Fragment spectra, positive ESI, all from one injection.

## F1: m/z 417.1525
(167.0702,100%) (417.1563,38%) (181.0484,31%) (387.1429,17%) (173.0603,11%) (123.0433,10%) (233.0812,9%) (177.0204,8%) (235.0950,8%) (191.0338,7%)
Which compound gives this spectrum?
Composition C22H25O8+; not identified further. Retention 6.5 min.
Chance of each structure for C22H26O9 [M+H-H2O]+: Ciwujiatone, COc1cc(C(=O)C2COC(c3cc(OC)c(O)c(OC)c3)C2CO)cc(OC)c1O 33% | something else 67%
Peaks: 123.0433 C7H7O2+ | 167.0702 C9H11O3+ | 173.0603 C11H9O2+ | 181.0484 C9H9O4+ | 191.0338 C10H7O4+ | 233.0812 C13H13O4+ | 387.1429 C21H23O7+ | 417.1563 C22H25O8+ (precursor)

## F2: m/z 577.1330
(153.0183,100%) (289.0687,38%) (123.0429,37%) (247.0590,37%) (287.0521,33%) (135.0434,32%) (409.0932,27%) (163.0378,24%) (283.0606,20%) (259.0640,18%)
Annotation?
Composition C30H25O12+; not identified further. Class: Flavonoids. Retention 6.9 min.
Peaks: 123.0429 C7H7O2+ | 135.0434 C8H7O2+ | 153.0183 C7H5O4+ | 163.0378 C9H7O3+ | 247.0590 C13H11O5+ | 283.0606 C16H11O5+ | 409.0932 C22H17O8+

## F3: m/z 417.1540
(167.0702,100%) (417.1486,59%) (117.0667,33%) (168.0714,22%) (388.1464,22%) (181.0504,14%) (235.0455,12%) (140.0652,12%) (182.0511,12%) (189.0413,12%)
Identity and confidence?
Not annotated. Retention 7.0 min.

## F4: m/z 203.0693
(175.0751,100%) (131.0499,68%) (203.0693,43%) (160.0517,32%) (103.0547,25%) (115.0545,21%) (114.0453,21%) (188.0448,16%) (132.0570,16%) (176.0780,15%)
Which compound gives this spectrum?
Composition C12H11O3+; not identified further. Retention 7.2 min.
Peaks: 103.0547 C8H7+ | 114.0453 C9H6+• | 115.0545 C9H7+ | 131.0499 C9H7O+ | 132.0570 C9H8O+• | 160.0517 C10H8O2+• | 175.0751 C11H11O2+ | 203.0693 C12H11O3+ (precursor)

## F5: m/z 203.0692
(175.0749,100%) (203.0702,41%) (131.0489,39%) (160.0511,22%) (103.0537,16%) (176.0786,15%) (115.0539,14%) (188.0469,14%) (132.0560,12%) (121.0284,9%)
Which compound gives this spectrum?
Composition C12H11O3+; not identified further. Retention 7.6 min.
Peaks: 103.0537 C8H7+ | 115.0539 C9H7+ | 121.0284 C7H5O2+ | 131.0489 C9H7O+ | 132.0560 C9H8O+• | 160.0511 C10H8O2+• | 175.0749 C11H11O2+ | 188.0469 C11H8O3+• | 203.0702 C12H11O3+ (precursor)

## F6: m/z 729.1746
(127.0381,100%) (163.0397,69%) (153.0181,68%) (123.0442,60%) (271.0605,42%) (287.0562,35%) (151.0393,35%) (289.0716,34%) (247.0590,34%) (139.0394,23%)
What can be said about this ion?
Likely formula C38H32O15 ([M+H]+, ion C38H33O15+). Class: Flavonoids. Retention 7.6 min.
Peaks: 123.0442 C7H7O2+ | 127.0381 C6H7O3+ | 139.0394 C7H7O3+ | 151.0393 C8H7O3+ | 153.0181 C7H5O4+ | 163.0397 C9H7O3+ | 247.0590 C13H11O5+ | 271.0605 C15H11O5+ | 289.0716 C15H13O6+

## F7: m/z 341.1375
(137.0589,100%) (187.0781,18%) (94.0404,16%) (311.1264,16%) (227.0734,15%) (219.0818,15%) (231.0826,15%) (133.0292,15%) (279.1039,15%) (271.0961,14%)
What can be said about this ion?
Composition C20H21O5+; not identified further. Retention 7.6 min.
Chance of each structure for C20H22O6 [M+H-H2O]+: Deoxypumilin, C=C1C(=O)OC2C3C(C)=CC(=O)C3=C(C)C(OC(=O)C(C)=CC)C(O)C12 14% | something else 86%
Peaks: 94.0404 C6H6O+• | 133.0292 C8H5O2+ | 137.0589 C8H9O2+ | 271.0961 C16H15O4+ | 311.1264 C19H19O4+

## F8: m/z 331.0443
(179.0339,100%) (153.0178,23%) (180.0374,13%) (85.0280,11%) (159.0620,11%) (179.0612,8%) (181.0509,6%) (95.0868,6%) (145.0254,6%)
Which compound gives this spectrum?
Likely formula C16H10O8 ([M+H]+, ion C16H11O8+). Retention 8.4 min.
Peaks: 85.0280 C4H5O2+ | 153.0178 C7H5O4+ | 179.0339 C9H7O4+

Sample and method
Species: Nepenthes x ventrata
Instrument: Bruker Daltonics maXis series
This injection: method: concentrated injection, positive mode; extract: polar (methanol buffer); treatment: untreated (no prey); material: leaf blade; time: 72 h
Project: MetaboLights MTBLS1783 - GNPS Metabolomics Analysis Reveals Tissue-Specific Metabolite Compositions in Leaf Blade and Traps of Carnivorous Nepenthes Plants.
Repository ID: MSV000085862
